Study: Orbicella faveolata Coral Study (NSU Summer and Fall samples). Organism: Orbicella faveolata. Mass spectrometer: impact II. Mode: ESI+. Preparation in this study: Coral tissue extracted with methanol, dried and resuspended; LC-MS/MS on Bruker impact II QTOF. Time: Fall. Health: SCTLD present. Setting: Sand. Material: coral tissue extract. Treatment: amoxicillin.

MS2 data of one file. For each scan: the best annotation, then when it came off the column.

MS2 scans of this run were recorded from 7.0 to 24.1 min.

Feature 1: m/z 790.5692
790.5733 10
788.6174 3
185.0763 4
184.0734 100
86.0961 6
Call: [M+H]+ of PC O-38:7, C46H80NO7P. (p = 0.90). Retention 23.8 min.
Peaks:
  m/z 86.0961 C5H12N+
  m/z 790.5733 C46H81NO7P+ (precursor)

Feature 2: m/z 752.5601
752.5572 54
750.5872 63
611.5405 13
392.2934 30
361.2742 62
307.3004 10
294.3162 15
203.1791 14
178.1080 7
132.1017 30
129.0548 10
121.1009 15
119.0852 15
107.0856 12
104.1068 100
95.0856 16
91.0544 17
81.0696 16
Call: Likely formula C43H78NO7P ([M+H]+, ion C43H79NO7P+). Class: Glycerophospholipids. (p = 0.97). Retention 22.3 min.
Peaks:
  m/z 81.0696 C6H9+
  m/z 91.0544 C7H7+
  m/z 95.0856 C7H11+
  m/z 104.1068 C5H14NO+
  m/z 107.0856 C8H11+
  m/z 119.0852 C9H11+
  m/z 121.1009 C9H13+
  m/z 129.0548 C6H9O3+
  m/z 132.1017 C6H14NO2+
  m/z 203.1791 C15H23+
  m/z 392.2934 C27H38NO+
  m/z 752.5572 C43H79NO7P+ (precursor)

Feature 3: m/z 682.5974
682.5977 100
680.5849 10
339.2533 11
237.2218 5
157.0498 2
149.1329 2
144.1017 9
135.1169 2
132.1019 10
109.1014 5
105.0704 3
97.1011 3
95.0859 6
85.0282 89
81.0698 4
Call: The ion is best explained as C41H80NO6+. Retention 23.2 min.
Peaks:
  m/z 81.0698 C6H9+
  m/z 85.0282 C4H5O2+
  m/z 95.0859 C7H11+
  m/z 109.1014 C8H13+
  m/z 339.2533 C23H33NO+•
  m/z 682.5977 C41H80NO6+ (precursor)

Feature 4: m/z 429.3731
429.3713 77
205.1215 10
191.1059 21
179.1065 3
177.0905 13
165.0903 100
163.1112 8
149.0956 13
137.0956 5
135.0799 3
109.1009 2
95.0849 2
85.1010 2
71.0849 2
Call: The ion is C29H49O2+. Class: Prenol lipids. (p = 0.99). Retention 20.3 min.
Peaks:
  m/z 137.0956 C9H13O+
  m/z 149.0956 C10H13O+
  m/z 163.1112 C11H15O+
  m/z 165.0903 C10H13O2+
  m/z 177.0905 C11H13O2+
  m/z 191.1059 C12H15O2+
  m/z 205.1215 C13H17O2+
  m/z 429.3713 C29H49O2+ (precursor)

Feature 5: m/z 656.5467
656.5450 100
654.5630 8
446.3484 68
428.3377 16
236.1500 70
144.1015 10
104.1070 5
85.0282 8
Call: Fragments are those of a DGTS or DGTA betaine lipid. Mass fits DGTS 28:0, C38H73NO7, as [M+H]+. Retention 21.9 min.
Peaks:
  m/z 85.0282 C4H5O2+
  m/z 144.1015 C7H14NO2+
  m/z 656.5450 C38H74NO7+ (precursor)

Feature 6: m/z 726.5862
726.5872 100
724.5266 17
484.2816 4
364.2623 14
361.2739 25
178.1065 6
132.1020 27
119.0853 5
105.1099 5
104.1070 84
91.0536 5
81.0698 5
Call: Likely formula C42H79NO8 ([M+H]+, ion C42H80NO8+). Class: Glycerolipids. (p = 0.97). Retention 22.7 min.
Peaks:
  m/z 81.0698 C6H9+
  m/z 91.0536 C7H7+
  m/z 104.1070 C5H14NO+
  m/z 119.0853 C9H11+
  m/z 132.1020 C6H14NO2+
  m/z 178.1065 C7H16NO4+
  m/z 361.2739 C23H37O3+
  m/z 364.2623 C25H34NO+
  m/z 726.5872 C42H80NO8+ (precursor)

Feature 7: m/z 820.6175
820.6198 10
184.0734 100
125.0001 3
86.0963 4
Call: Likely formula C48H86NO7P ([M+H]+, ion C48H87NO7P+). Class: Glycerophospholipids. (p = 0.91). Retention 23.4 min.

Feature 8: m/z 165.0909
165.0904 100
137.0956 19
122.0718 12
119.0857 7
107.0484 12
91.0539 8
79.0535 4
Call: The ion is C10H13O2+. Possibly formed in the source. (p = 1.00). Retention 20.3 min.
Peaks:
  m/z 79.0535 C6H7+ loss of C4H6O2
  m/z 91.0539 C7H7+ loss of C3H6O2
  m/z 107.0484 C7H7O+ loss of C3H6O
  m/z 119.0857 C9H11+ loss of CH2O2
  m/z 122.0718 C8H10O+•
  m/z 137.0956 C9H13O+ loss of CO
  m/z 165.0904 C10H13O2+ (precursor)

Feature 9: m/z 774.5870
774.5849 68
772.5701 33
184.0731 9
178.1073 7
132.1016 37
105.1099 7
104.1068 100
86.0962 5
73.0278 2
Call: Best ion formula, uncertain: C46H80NO8+. Retention 20.8 min.
Peaks:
  m/z 86.0962 C5H12N+
  m/z 104.1068 C5H14NO+
  m/z 132.1016 C6H14NO2+
  m/z 178.1073 C7H16NO4+
  m/z 774.5849 C46H80NO8+ (precursor)

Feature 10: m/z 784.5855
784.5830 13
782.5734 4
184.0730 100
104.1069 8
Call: Likely formula C44H82NO8P ([M+H]+, ion C44H83NO8P+). Class: Glycerophospholipids. (p = 0.93). Retention 20.8 min.
Peaks:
  m/z 104.1069 C5H14NO+
  m/z 784.5830 C44H83NO8P+ (precursor)

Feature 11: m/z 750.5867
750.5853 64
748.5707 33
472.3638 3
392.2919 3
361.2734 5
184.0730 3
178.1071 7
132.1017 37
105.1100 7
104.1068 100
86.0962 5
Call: Likely formula C44H79NO8 ([M+H]+, ion C44H80NO8+). Class: Glycerolipids. (p = 0.85). Retention 21.1 min.
Peaks:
  m/z 86.0962 C5H12N+
  m/z 104.1068 C5H14NO+
  m/z 132.1017 C6H14NO2+
  m/z 178.1071 C7H16NO4+
  m/z 361.2734 C23H37O3+
  m/z 750.5853 C44H80NO8+ (precursor)

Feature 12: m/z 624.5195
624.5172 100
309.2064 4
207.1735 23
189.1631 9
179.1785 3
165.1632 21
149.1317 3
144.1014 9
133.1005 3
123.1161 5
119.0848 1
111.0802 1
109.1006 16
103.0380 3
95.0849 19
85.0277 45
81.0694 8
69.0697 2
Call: Formula only (level 4): ion C37H70NO6+; adduct uncertain. Retention 20.2 min.
Peaks:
  m/z 69.0697 C5H9+
  m/z 81.0694 C6H9+
  m/z 85.0277 C4H5O2+
  m/z 95.0849 C7H11+
  m/z 103.0380 C4H7O3+
  m/z 109.1006 C8H13+
  m/z 123.1161 C9H15+
  m/z 133.1005 C10H13+
  m/z 149.1317 C11H17+
  m/z 165.1632 C12H21+
  m/z 179.1785 C13H23+
  m/z 189.1631 C14H21+
  m/z 207.1735 C14H23O+
  m/z 624.5172 C37H70NO6+ (precursor)

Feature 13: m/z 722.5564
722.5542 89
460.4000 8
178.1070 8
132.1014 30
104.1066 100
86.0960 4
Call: Likely formula C42H75NO8 ([M+H]+, ion C42H76NO8+). Class: Glycerolipids. (p = 0.97). Retention 20.6 min.
Peaks:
  m/z 86.0960 C5H12N+
  m/z 104.1066 C5H14NO+
  m/z 132.1014 C6H14NO2+
  m/z 178.1070 C7H16NO4+
  m/z 460.4000 C26H54NO5+
  m/z 722.5542 C42H76NO8+ (precursor)

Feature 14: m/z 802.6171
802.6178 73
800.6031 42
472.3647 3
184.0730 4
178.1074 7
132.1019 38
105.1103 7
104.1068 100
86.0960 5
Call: Likely formula C48H83NO8 ([M+H]+, ion C48H84NO8+). Class: Glycerolipids. (p = 0.96). Retention 22.2 min.
Peaks:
  m/z 86.0960 C5H12N+
  m/z 104.1068 C5H14NO+
  m/z 132.1019 C6H14NO2+
  m/z 178.1074 C7H16NO4+
  m/z 802.6178 C48H84NO8+ (precursor)

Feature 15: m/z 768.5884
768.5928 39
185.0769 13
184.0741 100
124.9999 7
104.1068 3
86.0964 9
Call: Level 3: PC O-36:4 | C44H82NO7P | [M+H]+. Retention 23.6 min.
Peaks:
  m/z 86.0964 C5H12N+
  m/z 124.9999 C2H6O4P+
  m/z 768.5928 C44H83NO7P+ (precursor)
